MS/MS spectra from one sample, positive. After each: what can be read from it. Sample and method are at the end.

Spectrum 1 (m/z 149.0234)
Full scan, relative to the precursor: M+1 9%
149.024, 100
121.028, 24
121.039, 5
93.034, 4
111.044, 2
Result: Composition C8H5O3+; not identified further. RT 0.0 min. Energy setting: 30.

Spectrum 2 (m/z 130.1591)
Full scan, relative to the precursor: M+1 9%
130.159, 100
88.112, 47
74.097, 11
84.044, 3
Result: Fragment formulas: 88.112 C5H14N+, 74.097 C4H12N+. Composition C8H20N+; not identified further. Likely class: Organonitrogen compounds. RT 0.1 min. Energy setting: 30.

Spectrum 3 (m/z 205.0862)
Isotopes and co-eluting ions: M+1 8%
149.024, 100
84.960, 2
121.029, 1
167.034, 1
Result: Composition C12H13O3+; not identified further. RT 0.2 min. Energy setting: 30.
Chance of each structure for C12H14O4 [M+H-H2O]+: Diethyl phthalate, CCOC(=O)c1ccccc1C(=O)OCC: 30% | something else: 70%

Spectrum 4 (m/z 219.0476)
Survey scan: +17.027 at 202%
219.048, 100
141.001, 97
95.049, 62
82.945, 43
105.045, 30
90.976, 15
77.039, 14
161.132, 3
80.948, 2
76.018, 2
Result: Likely formula C12H10O2S ([M+H]+, ion C12H11O2S+). RT 0.3 min. Energy setting: 30.
Chance of each structure for C12H10O2S [M+H]+: Diphenylsulfone, O=S(=O)(c1ccccc1)c1ccccc1: 43% | something else: 57%

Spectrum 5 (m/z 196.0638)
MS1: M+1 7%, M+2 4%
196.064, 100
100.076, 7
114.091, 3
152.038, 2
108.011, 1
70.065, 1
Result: [M+H]+, C6H13NO4S, O=S(=O)(O)CCN1CCOCC1, MES [level 2] No standard was run, so an isomer is possible. RT 0.4 min. Energy setting: 30.

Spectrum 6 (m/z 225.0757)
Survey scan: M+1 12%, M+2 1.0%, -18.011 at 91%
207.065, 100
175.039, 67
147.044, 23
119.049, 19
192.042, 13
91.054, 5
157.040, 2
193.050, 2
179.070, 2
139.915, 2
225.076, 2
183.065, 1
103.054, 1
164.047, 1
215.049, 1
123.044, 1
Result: Putatively Sinapic acid (C11H12O5, [M+H]+): COc1cc(C=CC(=O)O)cc(OC)c1O. RT 0.4 min. Energy setting: 30.

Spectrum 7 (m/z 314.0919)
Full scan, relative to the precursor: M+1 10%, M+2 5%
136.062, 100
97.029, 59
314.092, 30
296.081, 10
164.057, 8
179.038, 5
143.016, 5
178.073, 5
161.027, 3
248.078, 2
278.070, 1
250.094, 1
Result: 5'-Deoxy-5'-(methylsulfinyl)adenosine, C11H15N5O4S, [M+H]+, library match (level 2). SMILES CS(=O)CC1OC(n2cnc3c(N)ncnc32)C(O)C1O. RT 0.4 min. Energy setting: 30.

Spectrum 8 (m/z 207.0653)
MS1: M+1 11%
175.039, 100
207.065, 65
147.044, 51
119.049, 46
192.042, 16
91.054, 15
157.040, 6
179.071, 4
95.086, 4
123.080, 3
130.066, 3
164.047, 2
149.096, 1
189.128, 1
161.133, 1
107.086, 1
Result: Composition C11H11O4+; not identified further. May be an in-source fragment. RT 0.4 min. Energy setting: 30.

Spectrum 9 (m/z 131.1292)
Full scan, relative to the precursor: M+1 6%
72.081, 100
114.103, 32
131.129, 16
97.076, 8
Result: Peaks explained: 114.103 C5H12N3+, 72.081 C4H10N+. C5H14N4, seen as [M+H]+; assigned to Agmatine, N=C(N)NCCCCN. Likely class: Organonitrogen compounds. RT 0.4 min. Energy setting: 30.
Chance of each structure for C5H14N4 [M+H]+: Agmatine, N=C(N)NCCCCN: 93% | something else: 7%

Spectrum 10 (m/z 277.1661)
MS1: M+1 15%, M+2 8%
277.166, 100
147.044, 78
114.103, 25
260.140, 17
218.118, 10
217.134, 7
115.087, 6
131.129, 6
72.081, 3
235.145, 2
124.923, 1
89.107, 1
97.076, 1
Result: Tentative: Coumaroyl agmatine (C14H20N4O2, [M+H]+), NC(N)=NCCCCNC(=O)C=Cc1ccc(O)cc1, or a close isomer. RT 0.4 min. Energy setting: 30.

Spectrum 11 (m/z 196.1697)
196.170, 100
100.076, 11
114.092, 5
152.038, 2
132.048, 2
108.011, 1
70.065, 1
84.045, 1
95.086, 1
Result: Composition C12H22NO+; not identified further. RT 0.4 min. Energy setting: 30.

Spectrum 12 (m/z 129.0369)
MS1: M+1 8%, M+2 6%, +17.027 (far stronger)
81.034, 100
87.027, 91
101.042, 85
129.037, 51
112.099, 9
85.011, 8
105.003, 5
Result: Peaks explained: 87.027 C4H7S+, 81.034 C5H5O+. Composition C6H9OS+; not identified further. RT 0.4 min. Energy setting: 30.

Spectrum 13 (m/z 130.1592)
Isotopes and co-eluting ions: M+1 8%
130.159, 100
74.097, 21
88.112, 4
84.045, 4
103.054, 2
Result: Composition C8H20N+; not identified further. Likely class: Organonitrogen compounds. May be an in-source fragment. RT 0.4 min. Energy setting: 30.

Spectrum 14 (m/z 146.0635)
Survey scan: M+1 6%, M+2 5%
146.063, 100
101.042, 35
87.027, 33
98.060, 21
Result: Composition C6H12NOS+; not identified further. RT 0.4 min. Energy setting: 30.
Chance of each structure for C6H11NOS [M+H]+: 5-(methylsulfanylmethyl)pyrrolidin-2-one, CSCC1CCC(=O)N1: 8% | 4-(methylsulfanylmethyl)pyrrolidin-2-one, CSCC1CNC(=O)C1: 3% | something else: 89%

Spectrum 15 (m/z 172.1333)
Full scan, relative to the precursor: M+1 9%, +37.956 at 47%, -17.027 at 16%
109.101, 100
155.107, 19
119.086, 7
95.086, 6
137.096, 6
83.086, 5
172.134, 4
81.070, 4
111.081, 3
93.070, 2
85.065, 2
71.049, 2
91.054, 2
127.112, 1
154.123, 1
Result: Assigned ions: 155.107 C9H15O2+, 119.086 C9H11+, 109.101 C8H13+, 95.086 C7H11+. Likely formula C9H14O2 ([M+NH4]+, ion C9H18NO2+). RT 0.4 min. Energy setting: 30.

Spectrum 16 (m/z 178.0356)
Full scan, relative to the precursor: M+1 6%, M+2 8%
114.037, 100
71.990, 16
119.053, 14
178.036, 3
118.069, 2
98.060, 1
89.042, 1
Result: Fragments: 114.037 C5H8NS+, 71.990 C2H2NS+. Composition C6H12NOS2+; not identified further. May be an in-source fragment. RT 0.5 min. Energy setting: 30.

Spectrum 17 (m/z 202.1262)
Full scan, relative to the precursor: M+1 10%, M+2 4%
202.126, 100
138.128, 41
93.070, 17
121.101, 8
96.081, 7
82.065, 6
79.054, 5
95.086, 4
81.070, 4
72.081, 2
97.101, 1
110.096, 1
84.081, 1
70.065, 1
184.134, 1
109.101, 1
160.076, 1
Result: Main product ions: 138.128 C9H16N+, 121.101 C9H13+, 96.081 C6H10N+, 93.070 C7H9+. [M+H]+, C10H19NOS, CS(=O)CCCCCCCCC#N, 9-methanesulfinylnonanenitrile [level 2]. RT 0.5 min. Energy setting: 30.

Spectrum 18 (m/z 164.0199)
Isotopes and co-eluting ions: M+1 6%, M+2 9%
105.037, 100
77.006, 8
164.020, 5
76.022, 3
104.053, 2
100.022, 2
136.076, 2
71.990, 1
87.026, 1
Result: Composition C5H10NOS2+; not identified further. RT 0.5 min. Energy setting: 30.

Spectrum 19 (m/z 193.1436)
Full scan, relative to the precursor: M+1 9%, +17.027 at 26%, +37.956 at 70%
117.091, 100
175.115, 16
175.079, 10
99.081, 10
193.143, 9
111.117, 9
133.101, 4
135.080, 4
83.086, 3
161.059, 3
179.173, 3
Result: Likely formula C9H20O4 ([M+H]+, ion C9H21O4+). RT 0.5 min. Energy setting: 30.

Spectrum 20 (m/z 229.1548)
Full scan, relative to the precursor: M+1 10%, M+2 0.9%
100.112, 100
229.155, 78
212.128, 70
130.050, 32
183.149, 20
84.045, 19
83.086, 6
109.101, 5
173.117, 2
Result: Peaks explained: 212.128 C11H18NO3+, 100.112 C6H14N+. Likely formula C11H20N2O3 ([M+H]+, ion C11H21N2O3+). RT 0.5 min. Energy setting: 30.
Chance of each structure for C11H20N2O3 [M+H]+: 2-amino-5-(cyclohexylamino)-5-oxopentanoic acid, NC(CCC(=O)NC1CCCCC1)C(=O)O: 49% | something else: 51%

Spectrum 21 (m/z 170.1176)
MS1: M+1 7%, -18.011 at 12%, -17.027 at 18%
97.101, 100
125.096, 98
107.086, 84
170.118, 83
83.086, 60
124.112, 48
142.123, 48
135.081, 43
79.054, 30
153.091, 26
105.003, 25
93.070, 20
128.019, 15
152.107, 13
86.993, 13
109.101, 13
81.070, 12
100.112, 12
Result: Composition C9H16NO2+; not identified further. RT 0.5 min. Energy setting: 30.

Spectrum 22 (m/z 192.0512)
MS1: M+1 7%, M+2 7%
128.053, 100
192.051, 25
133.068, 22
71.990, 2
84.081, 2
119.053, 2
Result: Composition C7H14NOS2+; not identified further. RT 0.5 min. Energy setting: 30.

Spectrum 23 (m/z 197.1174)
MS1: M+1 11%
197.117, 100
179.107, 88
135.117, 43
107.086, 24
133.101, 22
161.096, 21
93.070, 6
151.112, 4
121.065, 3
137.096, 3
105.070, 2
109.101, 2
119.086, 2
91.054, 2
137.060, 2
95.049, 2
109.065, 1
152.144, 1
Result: Fragment formulas: 179.107 C11H15O2+, 161.096 C11H13O+, 135.117 C10H15+, 133.101 C10H13+, 107.086 C8H11+, 93.070 C7H9+. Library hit: Loliolide; C11H16O3; [M+H]+; C1=C2C(C)(C)CC(O)CC2(C)OC1=O. RT 0.5 min. Energy setting: 30.

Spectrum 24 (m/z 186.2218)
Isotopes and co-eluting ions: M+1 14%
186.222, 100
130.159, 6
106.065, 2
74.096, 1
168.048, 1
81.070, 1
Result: Main product ions: 130.159 C8H20N+, 74.096 C4H12N+. Composition C12H28N+; not identified further. RT 0.5 min. Energy setting: 30.

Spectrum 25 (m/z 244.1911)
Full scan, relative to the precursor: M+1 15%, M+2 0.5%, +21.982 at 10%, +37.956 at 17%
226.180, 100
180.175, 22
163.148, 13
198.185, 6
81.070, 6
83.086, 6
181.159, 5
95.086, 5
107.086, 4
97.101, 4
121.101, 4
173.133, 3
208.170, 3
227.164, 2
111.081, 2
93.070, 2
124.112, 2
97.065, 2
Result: Fragment formulas: 226.180 C13H24NO2+, 180.175 C12H22N+, 163.148 C12H19+. Likely formula C13H25NO3 ([M+H]+, ion C13H26NO3+). Likely class: Fatty Acyls. RT 0.5 min. Energy setting: 30.
Chance of each structure for C13H25NO3 [M+H]+: 13-amino-13-oxotridecanoic acid, NC(=O)CCCCCCCCCCCC(=O)O (in silico): 21% | something else: 79%

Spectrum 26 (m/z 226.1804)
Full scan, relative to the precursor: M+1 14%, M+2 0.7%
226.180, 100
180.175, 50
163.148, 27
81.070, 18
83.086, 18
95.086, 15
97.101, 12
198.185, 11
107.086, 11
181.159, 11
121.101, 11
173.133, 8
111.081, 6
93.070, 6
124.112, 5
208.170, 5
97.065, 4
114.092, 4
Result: Level 3: related to the [M+H-H2O]+ ion of Brassylic acid, O=C(O)CCCCCCCCCCCC(=O)O, with +HN -O (-0.9840 Da). Ion formula C13H24NO2+. Likely change: O replaced by NH (such as acid to amide). The formula is firmer than the structure. Possibly an in-source product of scan 25. RT 0.5 min. Energy setting: 30.

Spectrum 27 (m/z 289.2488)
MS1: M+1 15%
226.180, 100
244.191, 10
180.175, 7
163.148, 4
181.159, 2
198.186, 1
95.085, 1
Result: Assigned ions: 244.191 C13H26NO3+, 226.180 C13H24NO2+. Ion formula probably C15H33N2O3+. RT 0.5 min. Energy setting: 30.

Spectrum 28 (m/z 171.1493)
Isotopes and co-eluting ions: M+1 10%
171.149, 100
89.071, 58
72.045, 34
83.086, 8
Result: Fragments: 89.071 C3H9N2O+, 83.086 C6H11+, 72.045 C3H6NO+. Likely formula C9H18N2O ([M+H]+, ion C9H19N2O+). RT 0.5 min. Energy setting: 30.
Chance of each structure for C9H18N2O [M+H]+: 3-Cyclohexyl-1,1-dimethylurea, CN(C)C(=O)NC1CCCCC1: 28% | something else: 72%

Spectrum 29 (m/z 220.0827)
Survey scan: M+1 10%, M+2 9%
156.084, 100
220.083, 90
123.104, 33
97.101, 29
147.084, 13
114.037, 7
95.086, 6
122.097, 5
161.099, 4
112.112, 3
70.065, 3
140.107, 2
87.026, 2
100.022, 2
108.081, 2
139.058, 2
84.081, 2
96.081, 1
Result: Tentative: 7-Methylsulfinylheptyl isothiocyanate (C9H17NOS2, [M+H]+), CS(=O)CCCCCCCN=C=S, or a close isomer. RT 0.5 min. Energy setting: 30.

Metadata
Organism: Arabidopsis thaliana
Mass spectrometer: Thermo Q Exactive HF hybrid Orbitrap
Method: lipidomics, CSH C18, positive mode
Material: plant tissue
Title: Arabidopsis Nit1 knockout metabolomics
Accession: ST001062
